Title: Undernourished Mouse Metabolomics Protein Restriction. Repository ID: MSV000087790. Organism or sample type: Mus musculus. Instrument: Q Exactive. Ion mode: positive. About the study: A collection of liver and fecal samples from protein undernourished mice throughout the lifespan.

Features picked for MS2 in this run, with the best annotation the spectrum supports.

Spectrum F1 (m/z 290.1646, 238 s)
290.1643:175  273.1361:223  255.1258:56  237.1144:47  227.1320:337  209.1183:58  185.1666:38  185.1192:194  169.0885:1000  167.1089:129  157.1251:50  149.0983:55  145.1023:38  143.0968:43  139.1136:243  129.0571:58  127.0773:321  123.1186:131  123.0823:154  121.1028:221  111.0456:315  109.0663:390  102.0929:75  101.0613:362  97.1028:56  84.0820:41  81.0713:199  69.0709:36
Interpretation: Unassigned.

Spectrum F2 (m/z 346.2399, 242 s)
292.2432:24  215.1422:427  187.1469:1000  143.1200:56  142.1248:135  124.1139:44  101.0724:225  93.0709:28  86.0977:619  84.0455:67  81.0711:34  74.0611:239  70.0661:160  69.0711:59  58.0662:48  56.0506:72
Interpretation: No annotation.

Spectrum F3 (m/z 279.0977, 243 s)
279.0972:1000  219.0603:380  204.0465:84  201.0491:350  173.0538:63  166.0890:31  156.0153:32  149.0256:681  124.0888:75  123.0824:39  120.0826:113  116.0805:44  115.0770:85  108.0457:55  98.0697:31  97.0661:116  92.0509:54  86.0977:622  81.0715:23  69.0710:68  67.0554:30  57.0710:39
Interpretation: No annotation.

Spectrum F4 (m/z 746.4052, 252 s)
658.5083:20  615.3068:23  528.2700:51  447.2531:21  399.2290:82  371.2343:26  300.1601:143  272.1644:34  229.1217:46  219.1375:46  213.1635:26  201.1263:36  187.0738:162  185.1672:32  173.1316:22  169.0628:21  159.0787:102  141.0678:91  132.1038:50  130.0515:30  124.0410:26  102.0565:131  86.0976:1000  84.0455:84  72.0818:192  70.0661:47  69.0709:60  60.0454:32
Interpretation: No annotation.

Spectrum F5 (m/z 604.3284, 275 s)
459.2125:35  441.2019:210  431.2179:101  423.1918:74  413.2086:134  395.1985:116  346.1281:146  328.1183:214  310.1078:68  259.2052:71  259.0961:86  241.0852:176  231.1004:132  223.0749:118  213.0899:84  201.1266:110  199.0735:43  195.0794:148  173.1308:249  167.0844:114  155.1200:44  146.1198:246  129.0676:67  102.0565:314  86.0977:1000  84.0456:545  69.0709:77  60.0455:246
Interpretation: Unassigned.

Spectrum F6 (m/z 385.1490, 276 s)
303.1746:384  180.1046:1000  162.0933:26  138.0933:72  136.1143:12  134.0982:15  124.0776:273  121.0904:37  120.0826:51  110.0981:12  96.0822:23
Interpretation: Ion C20H22FN4OS+; neutral C20H21FN4OS, RDBE 12; structure open.
Annotated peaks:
120.0826: C5H11FNO+

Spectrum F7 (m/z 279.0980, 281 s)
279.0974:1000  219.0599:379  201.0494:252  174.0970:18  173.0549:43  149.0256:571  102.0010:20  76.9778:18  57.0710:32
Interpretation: Not annotated.

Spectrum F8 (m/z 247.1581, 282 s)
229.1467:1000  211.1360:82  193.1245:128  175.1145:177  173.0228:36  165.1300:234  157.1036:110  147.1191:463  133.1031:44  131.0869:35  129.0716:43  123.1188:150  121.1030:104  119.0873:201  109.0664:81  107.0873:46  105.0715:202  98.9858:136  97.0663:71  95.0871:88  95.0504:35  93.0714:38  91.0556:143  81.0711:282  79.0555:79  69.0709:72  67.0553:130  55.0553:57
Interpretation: No annotation.

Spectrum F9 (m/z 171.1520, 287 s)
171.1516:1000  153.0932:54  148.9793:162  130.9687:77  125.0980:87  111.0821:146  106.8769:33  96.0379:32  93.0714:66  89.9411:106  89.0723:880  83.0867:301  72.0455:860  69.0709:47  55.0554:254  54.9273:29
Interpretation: Not annotated.

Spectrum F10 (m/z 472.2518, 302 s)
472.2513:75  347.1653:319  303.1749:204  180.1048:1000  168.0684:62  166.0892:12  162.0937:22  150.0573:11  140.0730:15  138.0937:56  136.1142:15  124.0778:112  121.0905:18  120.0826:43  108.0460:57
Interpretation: No annotation.

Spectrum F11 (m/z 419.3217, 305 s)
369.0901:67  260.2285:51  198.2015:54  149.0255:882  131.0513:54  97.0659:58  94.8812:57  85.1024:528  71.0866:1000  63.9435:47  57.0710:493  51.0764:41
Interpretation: No annotation.

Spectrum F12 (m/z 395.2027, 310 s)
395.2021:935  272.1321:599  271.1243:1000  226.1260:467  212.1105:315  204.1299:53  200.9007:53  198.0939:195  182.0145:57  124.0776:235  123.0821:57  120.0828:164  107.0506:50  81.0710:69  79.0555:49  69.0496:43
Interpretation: Unassigned.

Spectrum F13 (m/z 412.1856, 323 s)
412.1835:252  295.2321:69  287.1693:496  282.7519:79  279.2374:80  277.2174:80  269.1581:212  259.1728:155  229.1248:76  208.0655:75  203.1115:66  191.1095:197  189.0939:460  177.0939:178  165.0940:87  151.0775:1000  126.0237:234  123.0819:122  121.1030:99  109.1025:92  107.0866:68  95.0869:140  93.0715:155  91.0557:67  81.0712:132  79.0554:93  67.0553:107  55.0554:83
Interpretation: Not annotated.

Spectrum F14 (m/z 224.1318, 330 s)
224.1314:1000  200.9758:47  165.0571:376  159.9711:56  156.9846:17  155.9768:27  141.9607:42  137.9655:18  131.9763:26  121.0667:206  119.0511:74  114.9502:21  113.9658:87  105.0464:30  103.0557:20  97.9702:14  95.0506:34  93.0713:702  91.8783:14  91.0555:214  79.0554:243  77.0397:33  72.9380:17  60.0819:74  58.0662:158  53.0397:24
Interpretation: No confident match or formula.

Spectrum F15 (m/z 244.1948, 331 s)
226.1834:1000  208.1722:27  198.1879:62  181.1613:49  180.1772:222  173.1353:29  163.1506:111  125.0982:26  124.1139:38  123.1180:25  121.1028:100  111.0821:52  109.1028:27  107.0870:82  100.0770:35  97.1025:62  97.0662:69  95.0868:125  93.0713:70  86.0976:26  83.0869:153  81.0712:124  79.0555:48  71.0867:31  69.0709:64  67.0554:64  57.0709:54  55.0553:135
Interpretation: Not annotated.

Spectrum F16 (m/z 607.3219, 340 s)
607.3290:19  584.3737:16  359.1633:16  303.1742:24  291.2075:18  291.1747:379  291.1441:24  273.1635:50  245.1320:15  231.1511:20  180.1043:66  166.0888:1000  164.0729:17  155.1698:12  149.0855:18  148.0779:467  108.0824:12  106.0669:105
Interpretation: Unknown.

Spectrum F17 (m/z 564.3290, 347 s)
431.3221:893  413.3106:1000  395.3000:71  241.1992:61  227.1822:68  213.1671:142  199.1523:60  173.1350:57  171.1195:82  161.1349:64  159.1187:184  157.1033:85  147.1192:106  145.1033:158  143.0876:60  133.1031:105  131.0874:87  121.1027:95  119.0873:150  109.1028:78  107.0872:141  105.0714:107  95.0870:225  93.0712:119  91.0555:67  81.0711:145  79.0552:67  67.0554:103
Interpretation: Unassigned.

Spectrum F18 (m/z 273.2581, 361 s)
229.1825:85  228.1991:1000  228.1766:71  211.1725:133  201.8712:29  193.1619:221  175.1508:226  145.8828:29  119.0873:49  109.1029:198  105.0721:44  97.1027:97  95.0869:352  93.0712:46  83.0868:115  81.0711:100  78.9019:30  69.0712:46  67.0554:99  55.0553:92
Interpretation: Unknown.

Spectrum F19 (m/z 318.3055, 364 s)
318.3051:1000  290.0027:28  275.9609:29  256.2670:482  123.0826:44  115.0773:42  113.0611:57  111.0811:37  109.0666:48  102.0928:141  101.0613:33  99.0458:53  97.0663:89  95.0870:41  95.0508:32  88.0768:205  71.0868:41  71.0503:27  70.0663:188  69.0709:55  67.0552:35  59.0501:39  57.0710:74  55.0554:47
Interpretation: No annotation.

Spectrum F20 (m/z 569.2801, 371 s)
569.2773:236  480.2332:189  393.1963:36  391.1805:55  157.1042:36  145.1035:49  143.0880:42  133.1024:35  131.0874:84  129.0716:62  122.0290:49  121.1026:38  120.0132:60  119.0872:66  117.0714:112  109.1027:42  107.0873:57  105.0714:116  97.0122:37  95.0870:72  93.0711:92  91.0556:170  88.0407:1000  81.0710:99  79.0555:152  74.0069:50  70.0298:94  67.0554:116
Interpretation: Unknown.

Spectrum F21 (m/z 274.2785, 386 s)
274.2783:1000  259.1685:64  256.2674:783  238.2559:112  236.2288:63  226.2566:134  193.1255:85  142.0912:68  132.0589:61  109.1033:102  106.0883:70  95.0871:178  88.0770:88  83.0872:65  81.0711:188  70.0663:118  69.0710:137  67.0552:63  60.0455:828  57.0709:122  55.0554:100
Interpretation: Unassigned.

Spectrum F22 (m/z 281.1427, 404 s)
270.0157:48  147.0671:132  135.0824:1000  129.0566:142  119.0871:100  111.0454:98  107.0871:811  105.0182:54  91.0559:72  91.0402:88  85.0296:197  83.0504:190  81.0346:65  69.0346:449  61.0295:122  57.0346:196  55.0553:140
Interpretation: Not annotated.
